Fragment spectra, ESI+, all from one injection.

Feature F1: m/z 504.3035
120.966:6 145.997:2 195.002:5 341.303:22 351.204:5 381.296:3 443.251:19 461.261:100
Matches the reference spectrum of LPE 18:0: C23H48NO7P, ion [M+Na]+. Branching and the place of the chain on the backbone are not determined. Class: lysophosphatidylethanolamine. Observed at 1321 s.
Peak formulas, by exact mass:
  145.997 = C2H6NNaO3P+
  195.002 = C3H9NaO6P+
  341.303 = C21H41O3+
  381.296 = C21H42NaO4+
  443.251 = C21H41NaO6P+ (C2H7NO lost)
  461.261 = C21H43NaO7P+ (C2H5N lost)

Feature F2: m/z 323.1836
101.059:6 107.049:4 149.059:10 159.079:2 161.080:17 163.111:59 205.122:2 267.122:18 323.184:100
Tentative composition C18H27O5+. Observed at 639 s.
Peak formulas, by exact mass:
  101.059 = C5H9O2+
  107.049 = C7H7O+
  149.059 = C9H9O2+
  161.080 = C7H13O4+
  163.111 = C11H15O+
  267.122 = C14H19O5+ (C4H8 lost)
  323.184 = precursor
Structure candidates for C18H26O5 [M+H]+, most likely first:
  CC(C)(C)c1cc(CCC(=O)OCC2(CO)COC2)ccc1O (in silico): 14%
  not listed: 86%

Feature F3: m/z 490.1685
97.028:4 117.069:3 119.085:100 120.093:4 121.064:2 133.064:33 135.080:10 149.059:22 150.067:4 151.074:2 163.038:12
Formula only (level 4): ion C24H28NO10+; adduct uncertain. Observed at 512 s.
Peak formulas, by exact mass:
  119.085 = C9H11+
  133.064 = C9H9O+
  135.080 = C9H11O+
  149.059 = C9H9O2+
  163.038 = C9H7O3+

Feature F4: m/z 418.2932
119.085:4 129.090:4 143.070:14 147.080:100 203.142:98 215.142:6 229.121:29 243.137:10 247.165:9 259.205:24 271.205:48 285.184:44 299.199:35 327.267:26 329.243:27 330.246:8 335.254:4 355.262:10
Ion formula C25H40NO4+; adduct and structure open. Observed at 1246 s.
Peak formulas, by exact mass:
  129.090 = C7H13O2+
  143.070 = C7H11O3+
  147.080 = C10H11O+
  203.142 = C14H19O+
  215.142 = C15H19O+
  229.121 = C15H17O2+
  243.137 = C16H19O2+
  259.205 = C18H27O+
  271.205 = C19H27O+
  285.184 = C19H25O2+
  299.199 = C20H27O2+
  327.267 = C23H35O+ (C2H5NO3 lost)
  355.262 = C24H35O2+ (CH5NO2 lost)

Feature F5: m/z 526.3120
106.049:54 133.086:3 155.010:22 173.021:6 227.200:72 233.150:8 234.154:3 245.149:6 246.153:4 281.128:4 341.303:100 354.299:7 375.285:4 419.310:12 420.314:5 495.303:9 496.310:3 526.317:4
Tentative: LPS 18:0 (C24H48NO9P, [M+H]+). Observed at 895 s.
Peak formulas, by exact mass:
  106.049 = C3H8NO3+
  133.086 = C6H13O3+
  155.010 = C3H8O5P+
  173.021 = C3H10O6P+
  341.303 = C21H41O3+
  354.299 = C21H40NO3+
  526.317 = precursor

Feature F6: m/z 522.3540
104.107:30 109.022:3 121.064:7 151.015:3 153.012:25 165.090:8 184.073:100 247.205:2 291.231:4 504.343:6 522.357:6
LPC 18:1, C26H52NO7P, [M+H]+; lysophosphatidylcholine by its class-specific fragments. Observed at 1114 s.
Peak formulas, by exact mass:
  104.107 = C5H14NO+
  121.064 = C8H9O+
  165.090 = C10H13O2+
  184.073 = C5H15NO4P+
  504.343 = C26H51NO6P+ (H2O lost)
  522.357 = precursor

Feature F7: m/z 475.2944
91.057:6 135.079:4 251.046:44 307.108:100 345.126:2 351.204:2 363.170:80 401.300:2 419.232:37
Ion C28H44O4P+, likely [M+H]+ of C28H43O4P; structure open. Likely class: Organic phosphoric acids and derivatives. Observed at 1173 s.
Peak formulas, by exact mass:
  251.046 = C12H12O4P+
  307.108 = C16H20O4P+
  363.170 = C20H28O4P+
  419.232 = C24H36O4P+ (C4H8 lost)
Structure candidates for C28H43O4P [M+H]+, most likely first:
  bis(2,4-ditert-butylphenyl) hydrogen phosphate, CC(C)(C)c1ccc(OP(=O)(O)Oc2ccc(C(C)(C)C)cc2C(C)(C)C)c(C(C)(C)C)c1: 35%
  not listed: 65%

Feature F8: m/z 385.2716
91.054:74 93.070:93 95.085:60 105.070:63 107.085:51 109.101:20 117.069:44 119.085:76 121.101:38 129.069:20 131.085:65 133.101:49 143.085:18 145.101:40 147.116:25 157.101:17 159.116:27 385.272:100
Ion formula C25H37O3+; adduct and structure open. Observed at 917 s.
Peak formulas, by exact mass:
  91.054 = C7H7+
  93.070 = C7H9+
  95.085 = C7H11+
  105.070 = C8H9+
  107.085 = C8H11+
  109.101 = C8H13+
  117.069 = C9H9+
  119.085 = C9H11+
  121.101 = C9H13+
  129.069 = C10H9+
  131.085 = C10H11+
  133.101 = C10H13+
  143.085 = C11H11+
  145.101 = C11H13+
  147.116 = C11H15+
  157.101 = C12H13+
  159.116 = C12H15+
  385.272 = precursor

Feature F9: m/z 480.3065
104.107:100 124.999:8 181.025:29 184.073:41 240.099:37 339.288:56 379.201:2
Ion formula C23H47NO7P+; adduct and structure open. Likely class: Glycerophospholipids. Observed at 1152 s.
Peak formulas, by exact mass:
  104.107 = C5H14NO+
  124.999 = C2H6O4P+
  181.025 = C5H10O5P+
  184.073 = C5H15NO4P+
  240.099 = C8H19NO5P+
  339.288 = C21H39O3+

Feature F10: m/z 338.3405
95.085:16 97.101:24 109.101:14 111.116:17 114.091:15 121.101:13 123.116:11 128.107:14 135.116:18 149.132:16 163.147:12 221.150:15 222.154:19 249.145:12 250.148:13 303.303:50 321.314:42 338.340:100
Ion C22H44NO+, likely [M+H]+ of C22H43NO; structure open. Likely class: Fatty Acyls. Observed at 592 s.
Peak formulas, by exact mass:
  95.085 = C7H11+
  97.101 = C7H13+
  109.101 = C8H13+
  111.116 = C8H15+
  114.091 = C6H12NO+
  121.101 = C9H13+
  123.116 = C9H15+
  128.107 = C7H14NO+
  135.116 = C10H15+
  149.132 = C11H17+
  163.147 = C12H19+
  303.303 = C22H39+ (H2O + NH3 lost)
  321.314 = C22H41O+ (NH3 lost)
  338.340 = precursor

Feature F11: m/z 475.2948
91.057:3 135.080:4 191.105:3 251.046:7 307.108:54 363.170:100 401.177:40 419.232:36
Ion C28H44O4P+, likely [M+H]+ of C28H43O4P; structure open. Likely class: Organic phosphoric acids and derivatives. Observed at 1300 s.
Peak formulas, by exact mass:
  135.080 = C9H11O+
  251.046 = C12H12O4P+
  307.108 = C16H20O4P+
  363.170 = C20H28O4P+
  419.232 = C24H36O4P+ (C4H8 lost)
Structure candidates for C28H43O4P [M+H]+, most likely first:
  bis(2,4-ditert-butylphenyl) hydrogen phosphate, CC(C)(C)c1ccc(OP(=O)(O)Oc2ccc(C(C)(C)C)cc2C(C)(C)C)c(C(C)(C)C)c1: 35%
  not listed: 65%

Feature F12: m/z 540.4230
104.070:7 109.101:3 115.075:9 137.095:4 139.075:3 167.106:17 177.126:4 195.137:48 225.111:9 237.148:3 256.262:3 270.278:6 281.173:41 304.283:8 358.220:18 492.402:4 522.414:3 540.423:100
Tentative composition C31H58NO6+. Observed at 1296 s.
Peak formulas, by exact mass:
  104.070 = C4H10NO2+
  109.101 = C8H13+
  115.075 = C6H11O2+
  137.095 = C9H13O+
  139.075 = C8H11O2+
  167.106 = C10H15O2+
  177.126 = C12H17O+
  195.137 = C12H19O2+
  225.111 = C12H17O4+
  237.148 = C14H21O3+
  256.262 = C16H34NO+
  270.278 = C17H36NO+
  281.173 = C16H25O4+
  304.283 = C17H38NO3+
  358.220 = C18H32NO6+
  492.402 = C30H54NO4+ (CH4O2 lost)
  522.414 = C31H56NO5+ (H2O lost)
  540.423 = precursor

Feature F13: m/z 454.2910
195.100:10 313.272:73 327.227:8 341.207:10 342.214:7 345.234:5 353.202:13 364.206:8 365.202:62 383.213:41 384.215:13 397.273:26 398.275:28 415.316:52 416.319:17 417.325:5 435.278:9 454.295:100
[M+H]+ of LPE 16:0, C21H44NO7P (rule-based lipid annotation). Observed at 1103 s.
Peak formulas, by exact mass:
  195.100 = C11H15O3+
  313.272 = C19H37O3+
  327.227 = C15H36O5P+
  341.207 = C15H34O6P+
  454.295 = precursor

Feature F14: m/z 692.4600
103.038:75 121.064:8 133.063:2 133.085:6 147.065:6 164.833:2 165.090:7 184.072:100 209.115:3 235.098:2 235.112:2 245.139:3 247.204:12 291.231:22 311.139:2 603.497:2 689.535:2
Formula only (level 4): ion C39H67NO7P+; adduct uncertain. Observed at 1193 s.
Peak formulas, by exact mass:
  103.038 = C4H7O3+
  121.064 = C8H9O+
  147.065 = C6H11O4+
  165.090 = C10H13O2+
  184.072 = C5H15NO4P+
  247.204 = C17H27O+
  291.231 = C19H31O2+

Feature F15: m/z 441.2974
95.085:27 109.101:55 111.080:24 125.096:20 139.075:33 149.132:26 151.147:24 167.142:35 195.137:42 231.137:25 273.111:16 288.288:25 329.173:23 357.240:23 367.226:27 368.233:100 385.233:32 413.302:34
Tentative composition C28H41O4+. Observed at 1302 s.
Peak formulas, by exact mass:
  95.085 = C7H11+
  109.101 = C8H13+
  111.080 = C7H11O+
  125.096 = C8H13O+
  139.075 = C8H11O2+
  149.132 = C11H17+
  151.147 = C11H19+
  167.142 = C11H19O+
  195.137 = C12H19O2+
  231.137 = C15H19O2+
  273.111 = C16H17O4+
  329.173 = C20H25O4+
  357.240 = C23H33O3+ (C5H8O lost)
  367.226 = C24H31O3+ (C4H10O lost)
  368.233 = C24H32O3+•
  413.302 = C27H41O3+ (CO lost)

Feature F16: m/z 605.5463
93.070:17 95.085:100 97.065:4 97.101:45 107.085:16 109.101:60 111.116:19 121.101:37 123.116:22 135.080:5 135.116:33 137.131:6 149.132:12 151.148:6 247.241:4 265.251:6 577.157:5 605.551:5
Ion C39H73O4+, likely [M+H-H2O]+ of C39H74O5; structure open. Likely class: Glycerolipids. Observed at 801 s.
Peak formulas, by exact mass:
  93.070 = C7H9+
  95.085 = C7H11+
  97.101 = C7H13+
  107.085 = C8H11+
  109.101 = C8H13+
  111.116 = C8H15+
  121.101 = C9H13+
  123.116 = C9H15+
  135.080 = C9H11O+
  135.116 = C10H15+
  137.131 = C10H17+
  149.132 = C11H17+
  151.148 = C11H19+
  265.251 = C18H33O+
  605.551 = precursor

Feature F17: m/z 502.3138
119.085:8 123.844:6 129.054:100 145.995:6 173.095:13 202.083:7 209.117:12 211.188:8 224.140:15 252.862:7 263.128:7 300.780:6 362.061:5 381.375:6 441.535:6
Ion C29H44NO6+, likely [M+NH4]+ of C29H40O6; structure open. Likely class: Benzene and substituted derivatives. Observed at 599 s.
Peak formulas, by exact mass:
  119.085 = C9H11+
  129.054 = C6H9O3+
  173.095 = C12H13O+
  209.117 = C12H17O3+
  224.140 = C13H20O3+•

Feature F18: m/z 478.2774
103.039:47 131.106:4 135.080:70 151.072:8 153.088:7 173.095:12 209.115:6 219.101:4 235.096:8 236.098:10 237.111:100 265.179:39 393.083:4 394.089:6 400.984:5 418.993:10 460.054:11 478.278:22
Ion C26H40NO7+, likely [M+NH4]+ of C26H36O7; structure open. Likely class: Benzene and substituted derivatives. Observed at 697 s.
Peak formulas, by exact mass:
  103.039 = C4H7O3+
  131.106 = C7H15O2+
  135.080 = C9H11O+
  173.095 = C12H13O+
  209.115 = C12H17O3+
  219.101 = C13H15O3+
  235.096 = C13H15O4+
  237.111 = C13H17O4+
  265.179 = C16H25O3+
  478.278 = precursor
Structure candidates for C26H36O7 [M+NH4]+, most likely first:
  CCCCOCC(O)COc1ccc(C(C)(C)c2ccc(OCC(O)COC=O)cc2)cc1 (in silico): 16%
  CC(C)COCC(O)COc1ccc(C(C)(C)c2ccc(OCC(O)COC=O)cc2)cc1 (in silico): 5%
  not listed: 79%

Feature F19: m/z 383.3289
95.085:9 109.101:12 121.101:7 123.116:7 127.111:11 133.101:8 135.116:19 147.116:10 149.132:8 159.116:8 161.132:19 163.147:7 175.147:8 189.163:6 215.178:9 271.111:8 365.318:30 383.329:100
Ion formula C27H43O+; adduct and structure open. Observed at 1301 s.
Peak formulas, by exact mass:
  95.085 = C7H11+
  109.101 = C8H13+
  121.101 = C9H13+
  123.116 = C9H15+
  127.111 = C8H15O+
  133.101 = C10H13+
  135.116 = C10H15+
  147.116 = C11H15+
  149.132 = C11H17+
  159.116 = C12H15+
  161.132 = C12H17+
  163.147 = C12H19+
  175.147 = C13H19+
  189.163 = C14H21+
  215.178 = C16H23+
  365.318 = C27H41+ (H2O lost)
  383.329 = precursor

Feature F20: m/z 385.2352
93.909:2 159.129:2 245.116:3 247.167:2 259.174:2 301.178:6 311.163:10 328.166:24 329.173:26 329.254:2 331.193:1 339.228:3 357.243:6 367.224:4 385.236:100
Ion formula C24H33O4+; adduct and structure open. Observed at 1201 s.
Peak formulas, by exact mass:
  245.116 = C15H17O3+
  301.178 = C19H25O3+ (C5H8O lost)
  311.163 = C20H23O3+ (C4H10O lost)
  328.166 = C20H24O4+•
  329.173 = C20H25O4+ (C4H8 lost)
  367.224 = C24H31O3+ (H2O lost)
  385.236 = precursor

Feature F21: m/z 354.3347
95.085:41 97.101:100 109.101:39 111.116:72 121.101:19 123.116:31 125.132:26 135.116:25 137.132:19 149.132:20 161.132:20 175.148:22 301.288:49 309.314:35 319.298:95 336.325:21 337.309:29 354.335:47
Ion C22H44NO2+, likely [M+H]+ of C22H43NO2; structure open. Observed at 1272 s.
Peak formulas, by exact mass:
  95.085 = C7H11+
  97.101 = C7H13+
  109.101 = C8H13+
  111.116 = C8H15+
  121.101 = C9H13+
  123.116 = C9H15+
  125.132 = C9H17+
  135.116 = C10H15+
  137.132 = C10H17+
  149.132 = C11H17+
  161.132 = C12H17+
  175.148 = C13H19+
  301.288 = C22H37+ (2 H2O + NH3 lost)
  309.314 = C21H41O+ (CH3NO lost)
  319.298 = C22H39O+ (H2O + NH3 lost)
  336.325 = C22H42NO+ (H2O lost)
  337.309 = C22H41O2+ (NH3 lost)
  354.335 = precursor

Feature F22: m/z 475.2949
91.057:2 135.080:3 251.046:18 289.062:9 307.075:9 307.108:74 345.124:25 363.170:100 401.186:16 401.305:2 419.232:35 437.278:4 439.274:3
Ion C28H44O4P+, likely [M+H]+ of C28H43O4P; structure open. Likely class: Organic phosphoric acids and derivatives. Observed at 1110 s.
Peak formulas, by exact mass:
  251.046 = C12H12O4P+
  307.108 = C16H20O4P+
  363.170 = C20H28O4P+
  419.232 = C24H36O4P+ (C4H8 lost)
Structure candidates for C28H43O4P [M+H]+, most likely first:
  bis(2,4-ditert-butylphenyl) hydrogen phosphate, CC(C)(C)c1ccc(OP(=O)(O)Oc2ccc(C(C)(C)C)cc2C(C)(C)C)c(C(C)(C)C)c1: 35%
  not listed: 65%

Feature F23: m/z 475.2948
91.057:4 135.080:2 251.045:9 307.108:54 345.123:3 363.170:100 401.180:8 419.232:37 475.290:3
Ion C28H44O4P+, likely [M+H]+ of C28H43O4P; structure open. Likely class: Organic phosphoric acids and derivatives. Observed at 1239 s.
Peak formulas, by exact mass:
  251.045 = C12H12O4P+
  307.108 = C16H20O4P+
  363.170 = C20H28O4P+
  419.232 = C24H36O4P+ (C4H8 lost)
  475.290 = precursor
Structure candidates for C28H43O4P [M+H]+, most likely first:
  bis(2,4-ditert-butylphenyl) hydrogen phosphate, CC(C)(C)c1ccc(OP(=O)(O)Oc2ccc(C(C)(C)C)cc2C(C)(C)C)c(C(C)(C)C)c1: 35%
  not listed: 65%

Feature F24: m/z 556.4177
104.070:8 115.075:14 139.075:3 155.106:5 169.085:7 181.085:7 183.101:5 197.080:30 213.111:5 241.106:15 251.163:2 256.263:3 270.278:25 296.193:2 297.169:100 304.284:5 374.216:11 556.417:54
Tentative composition C31H58NO7+. Observed at 1316 s.
Peak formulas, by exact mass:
  104.070 = C4H10NO2+
  115.075 = C6H11O2+
  155.106 = C9H15O2+
  169.085 = C9H13O3+
  181.085 = C10H13O3+
  183.101 = C10H15O3+
  197.080 = C10H13O4+
  213.111 = C11H17O4+
  241.106 = C12H17O5+
  270.278 = C17H36NO+
  297.169 = C16H25O5+
  304.284 = C17H38NO3+
  374.216 = C18H32NO7+
  556.417 = precursor

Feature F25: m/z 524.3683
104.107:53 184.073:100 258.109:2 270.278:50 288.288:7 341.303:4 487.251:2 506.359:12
Level 3: LPC 18:0 | C26H54NO7P | [M+H]+. Observed at 1277 s.
Peak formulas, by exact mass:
  104.107 = C5H14NO+
  184.073 = C5H15NO4P+
  270.278 = C17H36NO+
  288.288 = C17H38NO2+
  506.359 = C26H53NO6P+ (H2O lost)

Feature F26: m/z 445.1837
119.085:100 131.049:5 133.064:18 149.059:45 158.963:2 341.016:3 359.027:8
Ion C24H29O8+, likely [M+H]+ of C24H28O8; structure open. Observed at 462 s.
Peak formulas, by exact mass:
  119.085 = C9H11+
  131.049 = C9H7O+
  133.064 = C9H9O+
  149.059 = C9H9O2+

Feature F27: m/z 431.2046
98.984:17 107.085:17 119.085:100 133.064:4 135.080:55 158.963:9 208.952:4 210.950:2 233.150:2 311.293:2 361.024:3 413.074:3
Ion formula C24H31O7+; adduct and structure open. Observed at 461 s.
Peak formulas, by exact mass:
  107.085 = C8H11+
  119.085 = C9H11+
  133.064 = C9H9O+
  135.080 = C9H11O+

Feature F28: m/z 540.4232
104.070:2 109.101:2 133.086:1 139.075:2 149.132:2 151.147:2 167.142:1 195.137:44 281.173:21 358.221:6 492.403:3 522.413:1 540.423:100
Tentative composition C31H58NO6+. Observed at 1224 s.
Peak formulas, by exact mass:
  109.101 = C8H13+
  151.147 = C11H19+
  195.137 = C12H19O2+
  281.173 = C16H25O4+
  358.221 = C18H32NO6+
  492.403 = C30H54NO4+ (CH4O2 lost)
  540.423 = precursor

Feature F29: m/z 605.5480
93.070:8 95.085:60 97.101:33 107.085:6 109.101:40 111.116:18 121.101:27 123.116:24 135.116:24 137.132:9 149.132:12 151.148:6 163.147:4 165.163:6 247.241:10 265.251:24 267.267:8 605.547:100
Ion formula C39H73O4+; adduct and structure open. Likely class: Glycerolipids. Observed at 733 s.
Peak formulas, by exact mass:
  93.070 = C7H9+
  95.085 = C7H11+
  97.101 = C7H13+
  107.085 = C8H11+
  109.101 = C8H13+
  111.116 = C8H15+
  121.101 = C9H13+
  123.116 = C9H15+
  135.116 = C10H15+
  137.132 = C10H17+
  149.132 = C11H17+
  151.148 = C11H19+
  163.147 = C12H19+
  165.163 = C12H21+
  247.241 = C18H31+
  265.251 = C18H33O+
  267.267 = C18H35O+
  605.547 = precursor

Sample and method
Species: Homo sapiens
Mass spectrometer: LTQ Orbitrap Velos
Preparation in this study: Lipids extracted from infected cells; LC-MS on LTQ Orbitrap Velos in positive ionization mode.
Strain: 2B4
Treatment: icSARS-CoV delta ORF6 mutant infection
Method: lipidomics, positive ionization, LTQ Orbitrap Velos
Time: 60 h post-infection
Material: cells
Dose: MOI 5
Data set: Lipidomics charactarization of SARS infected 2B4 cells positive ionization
